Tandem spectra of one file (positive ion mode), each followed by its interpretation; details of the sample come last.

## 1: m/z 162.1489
58.0660	4 [C3H8N+];
78.0194	2;
83.0863	2;
86.0973	15 [C5H12N+ (loss of C3H8O2)];
102.0920	5 [C5H12NO+ (loss of C3H8O)];
126.1279	14 [C8H16N+ (loss of 2 H2O)];
127.1124	12 [C8H15O+ (loss of H2O + NH3)];
144.1386	71 [C8H18NO+ (loss of H2O)];
162.1490	100 [precursor]
Interpretation: The ion is C8H20NO2+. (p = 0.99). Elutes at 1258 s.

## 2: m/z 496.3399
89.0603	5;
104.1075	76 [C5H14NO+];
133.0862	7;
177.1126	3;
184.0735	87;
283.1751	21;
440.2071	4;
478.3293	17 [C24H49NO6P+ (loss of H2O)];
496.3397	100 [precursor]
Interpretation: Level 3: LPC 16:0 | C24H50NO7P | [M+H]+. Elutes at 1260 s.

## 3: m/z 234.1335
173.0808	15 [C8H13O4+ (loss of C2H7NO)];
199.0967	3;
217.1073	100 [C10H17O5+ (loss of NH3)]
Interpretation: The ion is C10H20NO5+. (p = 1.00). Elutes at 1260 s.

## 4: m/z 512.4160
73.0863	4;
73.0897	5;
89.0604	31 [C4H9O2+];
133.0862	48 [C6H13O3+];
177.1130	21 [C8H17O4+];
221.1374	5;
239.1512	5;
283.1764	7 [C12H27O7+];
327.2017	100 [C14H31O8+];
332.3600	4;
388.8925	4;
495.3932	5;
499.9921	4
Interpretation: C26H58NO8+; most likely C26H54O8 as [M+NH4]+. No structure assigned. Class: Organooxygen compounds. (p = 0.96). Elutes at 1261 s.
Structure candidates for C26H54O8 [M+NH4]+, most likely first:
- Dodecylheptaglycol, CCCCCCCCCCCCOCCOCCOCCOCCOCCOCCOCCO 0.18
- CCCCCCCCCCC(C)OCCOCCOCCOCCOCCOCCOCCO (in silico) 0.07
- CCCCCCCC(CCCC)OCCOCCOCCOCCOCCOCCOCCO 0.06
- not listed 0.69

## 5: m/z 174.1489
52.9437	4;
69.9978	5;
72.0451	6 [C3H6NO+];
72.0817	27 [C4H10N+];
72.8982	12;
82.0973	4;
82.9128	4;
114.0918	100 [C6H12NO+ (loss of C3H8O)];
116.1081	5 [C6H14NO+ (loss of C3H6O)];
132.1025	28 [C6H14NO2+ (loss of C3H6)];
139.0752	6;
156.1388	7 [C9H18NO+ (loss of H2O)];
157.8844	4;
162.8427	5;
174.1481	16 [precursor]
Interpretation: C9H20NO2+; most likely C9H19NO2 as [M+H]+. No structure assigned. (p = 0.96). Elutes at 1262 s.
Structure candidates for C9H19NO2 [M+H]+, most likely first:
- CC(=O)CC(C)NC(C)(C)CO (in silico) 0.14
- not listed 0.86

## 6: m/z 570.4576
53.9486	5;
89.0604	56 [C4H9O2+];
114.9077	5;
133.0863	100 [C6H13O3+];
136.1245	5;
177.1123	45 [C8H17O4+];
184.0742	10;
221.1393	7 [C10H21O5+];
327.2019	11 [C14H31O8+];
371.2281	95 [C16H35O9+];
570.4590	9 [precursor]
Interpretation: C29H64NO9+; most likely C29H60O9 as [M+NH4]+. No structure assigned. (p = 0.92). Elutes at 1264 s.
Structure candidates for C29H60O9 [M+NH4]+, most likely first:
- CCCCCCCCCCCC(C)OCCOCCOCCOCCOCCOCCOCCOCCO 0.23
- CCCCCCCCCCCCCOCCOCCOCCOCCOCCOCCOCCOCCO 0.06
- CCCCCCC(CCCCCC)OCCOCCOCCOCCOCCOCCOCCOCCO (in silico) 0.03
- not listed 0.68

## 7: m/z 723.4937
71.0690	3;
120.9664	17;
184.0734	3;
441.2393	3;
603.5349	44 [C37H72NaO4+];
625.5170	100 [C39H70NaO4+ (loss of H3PO4)];
723.4936	40 [precursor]
Interpretation: C39H73NaO8P+; most likely C39H73O8P as [M+Na]+. No structure assigned. (p = 0.97). Elutes at 1268 s.

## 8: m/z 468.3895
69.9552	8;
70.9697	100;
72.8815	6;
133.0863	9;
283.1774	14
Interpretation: Not annotated. Elutes at 1269 s.

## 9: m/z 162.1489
57.0708	2;
58.0659	7 [C3H8N+];
76.0765	3 [C3H10NO+ (loss of C5H10O)];
83.0862	2;
86.0973	16 [C5H12N+ (loss of C3H8O2)];
88.0765	3;
102.0918	10 [C5H12NO+ (loss of C3H8O)];
126.1281	18 [C8H16N+ (loss of 2 H2O)];
127.1121	10 [C8H15O+ (loss of H2O + NH3)];
144.1384	67 [C8H18NO+ (loss of H2O)];
162.1490	100 [precursor]
Interpretation: The ion is C8H20NO2+. (p = 0.99). Elutes at 1269 s.

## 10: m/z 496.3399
89.0604	6;
104.1075	86 [C5H14NO+];
133.0863	7;
177.1127	5;
184.0735	87;
283.1753	23;
440.2082	4;
478.3300	16 [C24H49NO6P+ (loss of H2O)];
496.3399	100 [precursor]
Interpretation: Level 3: LPC 16:0 | C24H50NO7P | [M+H]+. Elutes at 1270 s.

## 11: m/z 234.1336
155.0702	2;
173.0810	13 [C8H13O4+ (loss of C2H7NO)];
217.1074	100 [C10H17O5+ (loss of NH3)]
Interpretation: The ion is C10H20NO5+. (p = 1.00). Elutes at 1272 s.

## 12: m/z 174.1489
71.0976	29;
71.1020	24;
72.0453	6 [C3H6NO+];
72.0815	35 [C4H10N+];
84.0818	5 [C5H10N+ (loss of C4H10O2)];
86.0601	4 [C4H8NO+ (loss of C5H12O)];
114.0917	100 [C6H12NO+ (loss of C3H8O)];
116.1072	8 [C6H14NO+ (loss of C3H6O)];
126.0096	5;
130.9788	5;
132.1020	20 [C6H14NO2+ (loss of C3H6)];
139.0760	5;
162.9807	5;
174.1494	22 [precursor]
Interpretation: C9H20NO2+; most likely C9H19NO2 as [M+H]+. No structure assigned. (p = 0.94). Elutes at 1273 s.
Structure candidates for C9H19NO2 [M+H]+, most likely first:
- CC(=O)CC(C)NC(C)(C)CO (in silico) 0.14
- not listed 0.86

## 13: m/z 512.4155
55.0690	3;
73.1069	3;
89.0604	26 [C4H9O2+];
89.0695	3;
133.0862	47 [C6H13O3+];
177.1130	23 [C8H17O4+];
192.8527	4;
283.1758	6 [C12H27O7+];
327.2014	100 [C14H31O8+]
Interpretation: C26H58NO8+; most likely C26H54O8 as [M+NH4]+. No structure assigned. Class: Organooxygen compounds. (p = 0.95). Elutes at 1273 s.
Structure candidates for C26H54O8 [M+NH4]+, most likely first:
- Dodecylheptaglycol, CCCCCCCCCCCCOCCOCCOCCOCCOCCOCCOCCO 0.18
- CCCCCCCCCCC(C)OCCOCCOCCOCCOCCOCCOCCO (in silico) 0.07
- CCCCCCCC(CCCC)OCCOCCOCCOCCOCCOCCOCCO 0.06
- not listed 0.69

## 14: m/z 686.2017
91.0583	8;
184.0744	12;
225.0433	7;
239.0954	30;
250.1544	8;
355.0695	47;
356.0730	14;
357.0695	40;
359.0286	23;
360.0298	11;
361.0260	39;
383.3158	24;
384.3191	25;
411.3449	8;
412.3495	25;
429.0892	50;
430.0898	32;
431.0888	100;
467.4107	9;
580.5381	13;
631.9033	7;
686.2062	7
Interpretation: No annotation. Elutes at 1275 s.

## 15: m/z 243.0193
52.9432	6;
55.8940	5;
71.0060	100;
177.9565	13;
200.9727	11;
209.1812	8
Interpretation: Not annotated. Elutes at 1278 s.

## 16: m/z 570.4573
73.0145	4;
89.0603	42 [C4H9O2+];
111.8986	5;
133.0860	63 [C6H13O3+];
177.1125	34 [C8H17O4+];
184.0739	5;
184.9726	5;
221.1378	7;
371.2274	100 [C16H35O9+];
425.5164	6
Interpretation: C29H64NO9+; most likely C29H60O9 as [M+NH4]+. No structure assigned. (p = 0.92). Elutes at 1278 s.
Structure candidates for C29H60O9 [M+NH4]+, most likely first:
- CCCCCCCCCCCC(C)OCCOCCOCCOCCOCCOCCOCCOCCO 0.23
- CCCCCCCCCCCCCOCCOCCOCCOCCOCCOCCOCCOCCO 0.06
- CCCCCCC(CCCCCC)OCCOCCOCCOCCOCCOCCOCCOCCO (in silico) 0.03
- not listed 0.68

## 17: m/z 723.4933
120.9664	18;
184.0739	2;
441.2369	3;
603.5351	45 [C37H72NaO4+];
625.5172	100 [C39H70NaO4+ (loss of H3PO4)];
723.4944	40 [precursor]
Interpretation: C39H73NaO8P+; most likely C39H73O8P as [M+Na]+. No structure assigned. (p = 0.97). Elutes at 1279 s.

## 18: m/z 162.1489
58.0659	9 [C3H8N+];
76.0765	4 [C3H10NO+ (loss of C5H10O)];
83.0862	3 [C6H11+ (loss of C2H9NO2)];
86.0971	18 [C5H12N+ (loss of C3H8O2)];
88.0761	3;
96.9151	2;
102.0915	15 [C5H12NO+ (loss of C3H8O)];
109.1018	2;
126.1280	14 [C8H16N+ (loss of 2 H2O)];
127.1121	16 [C8H15O+ (loss of H2O + NH3)];
144.1384	67 [C8H18NO+ (loss of H2O)];
151.8491	2;
162.1490	100 [precursor]
Interpretation: The ion is C8H20NO2+. (p = 0.99). Elutes at 1280 s.

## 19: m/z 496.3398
89.0603	6;
104.1075	69 [C5H14NO+];
133.0860	8;
177.1122	3;
184.0734	81;
283.1753	23;
440.2049	3;
478.3298	17 [C24H49NO6P+ (loss of H2O)];
496.3394	100 [precursor]
Interpretation: [M+H]+ of LPC 16:0, C24H50NO7P (rule-based lipid annotation). The spectrum gives chain length, not branching or attachment site. Elutes at 1281 s.

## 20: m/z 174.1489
70.0185	4;
72.0451	7 [C3H6NO+];
72.0816	32 [C4H10N+];
98.0968	5 [C6H12N+ (loss of C3H8O2)];
102.0920	5 [C5H12NO+ (loss of C4H8O)];
114.0916	100 [C6H12NO+ (loss of C3H8O)];
116.1075	7 [C6H14NO+ (loss of C3H6O)];
130.9794	4;
132.1024	22 [C6H14NO2+ (loss of C3H6)];
139.0760	5;
174.1497	27 [precursor]
Interpretation: C9H20NO2+; most likely C9H19NO2 as [M+H]+. No structure assigned. (p = 0.98). Elutes at 1284 s.
Structure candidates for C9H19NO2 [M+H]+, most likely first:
- CC(=O)CC(C)NC(C)(C)CO (in silico) 0.14
- not listed 0.86

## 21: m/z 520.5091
57.0708	3 [C4H9+];
67.0550	2;
81.0705	4 [C6H9+];
83.0861	4 [C6H11+];
95.0861	5 [C7H11+];
97.1018	5 [C7H13+];
109.1013	4 [C8H13+];
111.1173	4 [C8H15+];
121.1015	3 [C9H13+];
135.1169	2 [C10H15+];
177.0546	15;
195.0659	3;
213.0759	2;
233.1174	5;
264.2690	10 [C18H34N+];
265.2526	3 [C18H33O+];
280.2640	9 [C18H34NO+];
282.2779	2;
485.5093	5;
502.4985	50 [C34H64NO+ (loss of H2O)];
503.5187	10;
520.5092	100 [precursor]
Interpretation: The ion is C34H66NO2+. (p = 1.00). Elutes at 1285 s.

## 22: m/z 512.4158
89.0603	30 [C4H9O2+];
133.0860	57 [C6H13O3+];
177.1126	23 [C8H17O4+];
239.1483	4;
280.9592	3;
327.2016	100 [C14H31O8+];
406.7908	3;
454.8497	4;
495.3889	5 [C26H55O8+ (loss of NH3)]
Interpretation: C26H58NO8+; most likely C26H54O8 as [M+NH4]+. No structure assigned. Class: Organooxygen compounds. (p = 0.96). Elutes at 1286 s.
Structure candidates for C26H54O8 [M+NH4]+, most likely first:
- Dodecylheptaglycol, CCCCCCCCCCCCOCCOCCOCCOCCOCCOCCOCCO 0.18
- CCCCCCCCCCC(C)OCCOCCOCCOCCOCCOCCOCCO (in silico) 0.07
- CCCCCCCC(CCCC)OCCOCCOCCOCCOCCOCCOCCO 0.06
- not listed 0.69

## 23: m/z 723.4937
120.9664	19;
184.0739	3;
441.2368	3;
603.5349	44 [C37H72NaO4+];
625.5171	100 [C39H70NaO4+ (loss of H3PO4)];
723.4941	40 [precursor]
Interpretation: C39H73NaO8P+; most likely C39H73O8P as [M+Na]+. No structure assigned. Class: Glycerophospholipids. (p = 0.97). Elutes at 1289 s.

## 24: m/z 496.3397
89.0605	9;
104.1075	70 [C5H14NO+];
133.0861	9;
177.1127	4;
184.0736	82;
283.1755	25;
440.2070	3;
478.3287	17 [C24H49NO6P+ (loss of H2O)];
496.3398	100 [precursor]
Interpretation: Fragments are those of a lysophosphatidylcholine. Mass fits LPC 16:0, C24H50NO7P, as [M+H]+. Elutes at 1291 s.

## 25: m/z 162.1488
58.0660	4 [C3H8N+];
73.9808	2;
76.0766	6 [C3H10NO+ (loss of C5H10O)];
78.0195	5;
86.0971	21 [C5H12N+ (loss of C3H8O2)];
88.0761	3 [C4H10NO+ (loss of C4H10O)];
102.0922	10 [C5H12NO+ (loss of C3H8O)];
126.1284	15 [C8H16N+ (loss of 2 H2O)];
127.1122	10 [C8H15O+ (loss of H2O + NH3)];
144.1384	71 [C8H18NO+ (loss of H2O)];
162.1490	100 [precursor]
Interpretation: The ion is C8H20NO2+. (p = 0.99). Elutes at 1291 s.

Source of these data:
Acquired on: Q Exactive
Material: lipid standard mix
Run type: standard
Project: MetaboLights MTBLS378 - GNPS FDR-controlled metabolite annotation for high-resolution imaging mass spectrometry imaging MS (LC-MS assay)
Keywords: GNPS Metabolomics MetaboLights
Repository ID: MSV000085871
